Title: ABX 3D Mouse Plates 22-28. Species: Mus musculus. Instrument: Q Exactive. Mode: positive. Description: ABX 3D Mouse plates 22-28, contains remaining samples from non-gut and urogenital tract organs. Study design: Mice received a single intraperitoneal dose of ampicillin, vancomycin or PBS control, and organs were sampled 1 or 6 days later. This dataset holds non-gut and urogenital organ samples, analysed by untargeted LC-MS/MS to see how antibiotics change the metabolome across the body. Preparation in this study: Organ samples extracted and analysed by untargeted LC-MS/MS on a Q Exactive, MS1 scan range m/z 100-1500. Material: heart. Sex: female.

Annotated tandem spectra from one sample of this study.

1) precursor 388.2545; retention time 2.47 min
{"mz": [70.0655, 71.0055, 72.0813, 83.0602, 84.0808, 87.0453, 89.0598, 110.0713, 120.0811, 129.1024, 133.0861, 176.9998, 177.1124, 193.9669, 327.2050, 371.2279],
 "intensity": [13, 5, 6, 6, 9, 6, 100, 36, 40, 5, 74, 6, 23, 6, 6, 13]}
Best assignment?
Ion formula C16H38NO9+; adduct and structure open. Class: Organooxygen compounds. (p = 0.99).
Assigned peaks: 89.0598 = C4H9O2+; 133.0861 = C6H13O3+; 177.1124 = C8H17O4+; 371.2279 = C16H35O9+

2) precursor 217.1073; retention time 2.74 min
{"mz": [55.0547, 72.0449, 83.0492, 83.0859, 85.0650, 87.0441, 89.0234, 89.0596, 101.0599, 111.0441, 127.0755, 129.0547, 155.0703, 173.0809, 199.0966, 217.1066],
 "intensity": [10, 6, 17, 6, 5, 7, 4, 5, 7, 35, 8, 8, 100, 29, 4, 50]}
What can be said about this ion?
Ion formula C10H17O5+; adduct and structure open. (p = 0.90).
Assigned peaks: 55.0547 = C4H7+; 83.0492 = C5H7O+; 83.0859 = C6H11+; 85.0650 = C5H9O+; 87.0441 = C4H7O2+; 89.0234 = C3H5O3+; 89.0596 = C4H9O2+; 101.0599 = C5H9O2+; 111.0441 = C6H7O2+; 127.0755 = C7H11O2+; 129.0547 = C6H9O3+; 155.0703 = C8H11O3+; 173.0809 = C8H13O4+; 199.0966 = C10H15O4+; 217.1066 = precursor

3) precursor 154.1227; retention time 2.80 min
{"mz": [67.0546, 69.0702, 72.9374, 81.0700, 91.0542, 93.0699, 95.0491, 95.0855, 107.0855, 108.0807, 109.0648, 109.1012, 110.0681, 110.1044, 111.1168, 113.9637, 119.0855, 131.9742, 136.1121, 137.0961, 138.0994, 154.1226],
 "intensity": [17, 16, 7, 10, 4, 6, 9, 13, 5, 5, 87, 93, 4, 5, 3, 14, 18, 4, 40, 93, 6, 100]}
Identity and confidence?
Ion formula C9H16NO+; adduct and structure open. (p = 0.99).
Assigned peaks: 67.0546 = C5H7+; 69.0702 = C5H9+; 81.0700 = C6H9+; 91.0542 = C7H7+; 93.0699 = C7H9+; 95.0491 = C6H7O+; 95.0855 = C7H11+; 107.0855 = C8H11+; 108.0807 = C7H10N+; 109.0648 = C7H9O+; 109.1012 = C8H13+; 119.0855 = C9H11+; 136.1121 = C9H14N+; 137.0961 = C9H13O+; 154.1226 = precursor

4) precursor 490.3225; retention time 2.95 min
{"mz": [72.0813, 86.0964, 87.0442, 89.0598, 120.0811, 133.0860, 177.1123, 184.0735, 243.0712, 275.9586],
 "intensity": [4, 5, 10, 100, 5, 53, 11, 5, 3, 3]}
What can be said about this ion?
C21H48NO11+; most likely C21H44O11 as [M+NH4]+. No structure assigned. (p = 0.98).
Structure candidates for C21H44O11 [M+NH4]+, most likely first: COCCOCCOCCOCCOCCOCCOCCOCCOCCOCCO (0.30); OCCOCCOCCOCCOCCCOCCOCCOCCOCCOCCO (in silico) (0.03); CC(O)COCCOCCOCCOCCOCCOCCOCCOCCOCCO (0.03); something else (0.64)
Assigned peaks: 87.0442 = C4H7O2+; 89.0598 = C4H9O2+; 133.0860 = C6H13O3+; 177.1123 = C8H17O4+

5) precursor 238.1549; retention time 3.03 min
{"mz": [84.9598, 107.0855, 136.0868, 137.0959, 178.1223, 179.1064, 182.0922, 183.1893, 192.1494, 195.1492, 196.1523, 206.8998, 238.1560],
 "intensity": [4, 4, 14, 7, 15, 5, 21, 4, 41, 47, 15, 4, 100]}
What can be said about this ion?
C12H20N3O2+; most likely C12H19N3O2 as [M+H]+. No structure assigned. (p = 0.92).
Assigned peaks: 107.0855 = C8H11+; 136.0868 = C7H10N3+; 137.0959 = C9H13O+; 178.1223 = C11H16NO+; 179.1064 = C11H15O2+; 182.0922 = C8H12N3O2+; 192.1494 = C11H18N3+; 195.1492 = C11H19N2O+; 238.1560 = precursor
